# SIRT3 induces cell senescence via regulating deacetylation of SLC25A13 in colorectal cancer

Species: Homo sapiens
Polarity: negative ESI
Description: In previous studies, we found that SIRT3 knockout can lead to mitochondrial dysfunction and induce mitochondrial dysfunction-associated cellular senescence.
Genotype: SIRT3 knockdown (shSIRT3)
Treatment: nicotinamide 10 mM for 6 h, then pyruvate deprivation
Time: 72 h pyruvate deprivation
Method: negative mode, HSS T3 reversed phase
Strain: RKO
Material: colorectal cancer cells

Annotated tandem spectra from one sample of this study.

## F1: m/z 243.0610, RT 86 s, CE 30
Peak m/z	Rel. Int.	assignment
78.9573	61
110.0229	57
111.0182	44
140.0336	90	C6H6NO3-
146.0442	43	C5H8NO4- (loss of C4H3NO2)
153.0288	999	C6H5N2O3- (loss of C3H6O3)
154.0328	44
183.0394	129	C7H7N2O4- (loss of C2H4O2)
243.0610	192	precursor
Best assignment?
Composition C9H11N2O6-; not identified further.

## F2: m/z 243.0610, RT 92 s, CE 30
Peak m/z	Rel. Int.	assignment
78.9572	86
99.9240	132
110.0229	61
140.0335	87
153.0288	999	C6H5N2O3- (loss of C3H6O3)
154.0326	57
173.9609	72
183.0394	127	C7H7N2O4- (loss of C2H4O2)
243.0609	202	precursor
Best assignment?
Composition C9H11N2O6-; not identified further.

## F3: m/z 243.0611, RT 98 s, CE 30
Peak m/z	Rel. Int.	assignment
99.9240	148
110.0229	51
140.0335	75
153.0288	999	C6H5N2O3- (loss of C3H6O3)
154.0327	41
173.9609	105
183.0395	118	C7H7N2O4- (loss of C2H4O2)
243.0610	174	precursor
Best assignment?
Composition C9H11N2O6-; not identified further.

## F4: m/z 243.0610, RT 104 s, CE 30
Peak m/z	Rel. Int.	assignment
99.9240	49
110.0230	47
111.0182	42
140.0335	88	C6H6NO3-
153.0288	999	C6H5N2O3- (loss of C3H6O3)
154.0326	54
183.0395	125	C7H7N2O4- (loss of C2H4O2)
243.0609	187	precursor
Annotation?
Composition C9H11N2O6-; not identified further. Class: Nucleoside and nucleotide analogues.

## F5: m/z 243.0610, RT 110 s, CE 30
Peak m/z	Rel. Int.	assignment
110.0229	46
111.0182	42
140.0335	90
153.0288	999	C6H5N2O3- (loss of C3H6O3)
154.0325	54
183.0395	133	C7H7N2O4- (loss of C2H4O2)
243.0609	208	precursor
Identity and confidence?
Composition C9H11N2O6-; not identified further.

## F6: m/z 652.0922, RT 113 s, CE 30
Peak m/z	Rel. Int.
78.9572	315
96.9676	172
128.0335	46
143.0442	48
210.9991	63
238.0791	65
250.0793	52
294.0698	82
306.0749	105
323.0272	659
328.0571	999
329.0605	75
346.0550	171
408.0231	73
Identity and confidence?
Unknown.

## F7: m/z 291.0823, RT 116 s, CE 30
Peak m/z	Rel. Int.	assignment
78.9570	81
84.0072	256
112.0386	72
113.0336	91
155.0445	347	C6H7N2O3-
162.8374	731
174.0387	130
245.0767	999	C9H13N2O6- (loss of CH2O2)
246.0791	66
Which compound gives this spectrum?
Composition C10H15N2O8-; not identified further. Class: Organooxygen compounds.

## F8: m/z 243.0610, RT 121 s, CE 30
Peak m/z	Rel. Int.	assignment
110.0230	50
140.0334	87
153.0287	999	C6H5N2O3- (loss of C3H6O3)
154.0325	55
183.0394	133	C7H7N2O4- (loss of C2H4O2)
243.0610	208	precursor
Identity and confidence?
Composition C9H11N2O6-; not identified further.

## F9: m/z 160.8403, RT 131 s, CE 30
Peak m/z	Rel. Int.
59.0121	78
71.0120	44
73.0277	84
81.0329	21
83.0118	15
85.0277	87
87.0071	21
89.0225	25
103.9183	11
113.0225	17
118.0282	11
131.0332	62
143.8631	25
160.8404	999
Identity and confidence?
Unassigned.

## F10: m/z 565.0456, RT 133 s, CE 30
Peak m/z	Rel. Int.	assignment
78.9572	478
96.9678	341
111.0181	66
158.9235	114
210.9993	80
241.0107	132	C6H10O8P-
272.9566	81
320.9767	78	C6H11O11P2-
323.0273	999	C9H12N2O9P-
324.0301	76
384.9826	145	C9H11N2O11P2-
402.9933	42	C9H13N2O12P2-
565.0455	363	precursor
Which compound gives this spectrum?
Putatively Uridine diphosphate glucose (C15H24N2O17P2, [M-H]-): O(C1OC(CO)C(O)C(O)C1O)P(=O)(O)OP(=O)(O)OCC1OC(n2ccc(=O)[nH]c2=O)C(O)C1O Regioisomers cannot be ruled out by MS2.

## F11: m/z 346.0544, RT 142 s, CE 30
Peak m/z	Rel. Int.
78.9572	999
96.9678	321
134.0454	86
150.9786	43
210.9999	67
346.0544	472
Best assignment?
No annotation.

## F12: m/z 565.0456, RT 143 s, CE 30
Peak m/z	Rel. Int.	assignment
78.9572	516
96.9677	264
111.0181	49
158.9234	107
210.9996	109	C5H8O7P-
241.0102	123	C6H10O8P-
272.9562	85
280.0211	48	C8H11NO8P-
320.9775	61
323.0272	999	C9H12N2O9P-
324.0303	80
384.9826	117	C9H11N2O11P2-
402.9947	41
565.0452	336	precursor
What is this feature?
C15H24N2O17P2, seen as [M-H]-. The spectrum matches Uridine diphosphate glucose, O=c1ccn(C2OC(COP(=O)(O)OP(=O)(O)OC3OC(CO)C(O)C(O)C3O)C(O)C2O)c(=O)[nH]1 (MSI level 2). Isomers are not excluded.

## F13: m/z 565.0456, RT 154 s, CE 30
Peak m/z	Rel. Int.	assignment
78.9572	466
96.9677	235
111.0182	85
158.9237	103
211.0000	74	C5H8O7P-
241.0107	102	C6H10O8P-
272.9561	97
280.0219	52	C8H11NO8P-
320.9771	72	C6H11O11P2-
323.0273	999	C9H12N2O9P-
324.0313	80
384.9827	116	C9H11N2O11P2-
565.0449	334	precursor
What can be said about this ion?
Neutral formula C15H24N2O17P2 ([M-H]-); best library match Uridine diphosphate glucose, SMILES C1(O)C(CO)OC(OP(=O)(O)OP(=O)(O)OCC2OC(n3ccc(=O)[nH]c3=O)C(O)C2O)C(O)C1O. Stereochemistry is not determined.

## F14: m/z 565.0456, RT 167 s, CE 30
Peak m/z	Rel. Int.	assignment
78.9572	435
96.9678	251
111.0183	69
158.9236	95
211.0000	94	C5H8O7P-
241.0106	127	C6H10O8P-
272.9558	89
280.0215	41	C8H11NO8P-
320.9756	50
323.0274	999	C9H12N2O9P-
324.0293	82
384.9828	144	C9H11N2O11P2-
402.9920	44	C9H13N2O12P2-
565.0460	352	precursor
Annotation?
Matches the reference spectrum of Uridine diphosphate glucose. Formula C15H24N2O17P2, ion [M-H]-, structure O=c1ccn(C2OC(COP(=O)(O)OP(=O)(O)OC3OC(CO)C(O)C(O)C3O)C(O)C2O)c(=O)[nH]1. A positional isomer or stereoisomer could give the same spectrum.

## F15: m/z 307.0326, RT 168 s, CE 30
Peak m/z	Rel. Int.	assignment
78.9572	778
87.0070	167
96.9678	234
103.9182	66
111.0182	714
118.8977	45
128.0335	52
143.0440	78
144.0482	53
176.9943	203	C5H6O5P-
193.8597	43
195.0049	999	C5H8O6P-
273.0911	61
307.0327	649	precursor
What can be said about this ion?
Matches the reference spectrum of Deoxyuridine-monophosphate. Formula C9H13N2O8P, ion [M-H]-, structure O=c1nc(O)ccn1C1CC(O)C(COP(=O)(O)O)O1.

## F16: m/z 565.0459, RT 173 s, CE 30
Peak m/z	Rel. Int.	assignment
78.9572	426
96.9678	282
111.0177	57
158.9238	108
210.9997	80	C5H8O7P-
241.0104	112	C6H10O8P-
272.9557	106	C5H7O9P2-
280.0212	49	C8H11NO8P-
320.9767	67	C6H11O11P2-
323.0273	999	C9H12N2O9P-
324.0302	68
384.9827	108	C9H11N2O11P2-
565.0447	337	precursor
Best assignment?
[M-H]- of Uridine diphosphate glucose (C15H24N2O17P2); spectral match. C1(O)C(COP(=O)(O)OP(=O)(O)OC2OC(CO)C(O)C(O)C2O)OC(n2ccc(=O)[nH]c2=O)C1O No standard was run, so an isomer is possible.

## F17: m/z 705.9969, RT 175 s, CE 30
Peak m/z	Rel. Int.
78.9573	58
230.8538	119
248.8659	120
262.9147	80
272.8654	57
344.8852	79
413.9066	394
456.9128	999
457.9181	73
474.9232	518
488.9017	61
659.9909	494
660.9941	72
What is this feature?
Not annotated.

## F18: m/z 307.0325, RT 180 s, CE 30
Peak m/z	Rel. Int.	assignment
61.9867	111
78.9572	999
87.0070	177
96.9678	269
103.9182	51
111.0182	724
128.0334	47
143.0444	70
176.9940	246	C5H6O5P-
195.0049	992	C5H8O6P-
260.9856	67
307.0323	592	precursor
Best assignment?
Neutral formula C9H13N2O8P ([M-H]-); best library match Deoxyuridine-monophosphate, SMILES O=c1nc(O)ccn1C1CC(O)C(COP(=O)(O)O)O1.

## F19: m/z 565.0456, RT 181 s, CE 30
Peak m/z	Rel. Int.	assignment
78.9572	481
96.9677	255
111.0183	63
158.9239	102
211.0004	96	C5H8O7P-
241.0105	140	C6H10O8P-
272.9568	83
280.0212	54	C8H11NO8P-
320.9774	74
323.0273	999	C9H12N2O9P-
324.0285	60
384.9835	116
565.0449	344	precursor
What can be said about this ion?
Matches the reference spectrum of Uridine diphosphate glucose. Formula C15H24N2O17P2, ion [M-H]-, structure O=c1ccn(C2OC(COP(=O)(O)OP(=O)(O)OC3OC(CO)C(O)C(O)C3O)C(O)C2O)c(=O)[nH]1. Isomers are not excluded.

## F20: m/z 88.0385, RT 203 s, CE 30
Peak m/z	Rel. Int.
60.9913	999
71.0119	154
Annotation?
Unassigned.

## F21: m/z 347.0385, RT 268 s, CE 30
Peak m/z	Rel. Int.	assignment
78.9572	627
96.9679	168
135.0295	246
210.9999	999	C5H8O7P-
347.0377	250	precursor
Best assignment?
Composition C10H12N4O8P-; not identified further.

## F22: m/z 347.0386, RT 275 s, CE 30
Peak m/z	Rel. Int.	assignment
78.9572	576
96.9678	144
135.0295	269	C4H7O5-
210.9999	999	C5H8O7P-
212.0034	43
347.0381	248	precursor
Identity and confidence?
Composition C10H12N4O8P-; not identified further.

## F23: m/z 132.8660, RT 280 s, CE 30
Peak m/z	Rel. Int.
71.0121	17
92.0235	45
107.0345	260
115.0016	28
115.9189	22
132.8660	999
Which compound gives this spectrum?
Unknown.

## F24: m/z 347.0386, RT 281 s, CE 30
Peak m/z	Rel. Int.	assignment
78.9572	642
96.9678	140
135.0294	283	C4H7O5-
210.9999	999	C5H8O7P-
212.0029	44
347.0378	225	precursor
Annotation?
Composition C10H12N4O8P-; not identified further.

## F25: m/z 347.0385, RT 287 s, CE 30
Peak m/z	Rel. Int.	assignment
78.9572	620
96.9678	145
135.0294	247	C4H7O5-
210.9998	999	C5H8O7P-
212.0033	57
347.0374	205	precursor
Which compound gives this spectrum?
Composition C10H12N4O8P-; not identified further.

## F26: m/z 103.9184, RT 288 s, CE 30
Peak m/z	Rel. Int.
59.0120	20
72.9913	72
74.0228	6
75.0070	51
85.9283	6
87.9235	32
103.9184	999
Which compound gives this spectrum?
Unassigned.

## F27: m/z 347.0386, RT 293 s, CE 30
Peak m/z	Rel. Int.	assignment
78.9572	612
96.9679	161
135.0295	267
210.9999	999	C5H8O7P-
212.0029	46
347.0376	199	precursor
Which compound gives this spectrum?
Composition C10H12N4O8P-; not identified further.

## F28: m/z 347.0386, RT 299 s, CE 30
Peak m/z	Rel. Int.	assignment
78.9572	626
96.9678	125
135.0294	249	C4H7O5-
210.9999	999	C5H8O7P-
347.0377	225	precursor
Which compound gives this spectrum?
Composition C10H12N4O8P-; not identified further.

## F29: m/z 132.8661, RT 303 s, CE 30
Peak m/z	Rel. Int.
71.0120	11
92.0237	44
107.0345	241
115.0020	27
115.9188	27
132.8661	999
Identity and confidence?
No confident match or formula.

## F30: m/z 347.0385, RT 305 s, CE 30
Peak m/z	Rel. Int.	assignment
78.9572	513
96.9677	127
135.0294	227	C4H7O5-
210.9998	999	C5H8O7P-
347.0384	211	precursor
Which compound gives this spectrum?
Composition C10H12N4O8P-; not identified further.
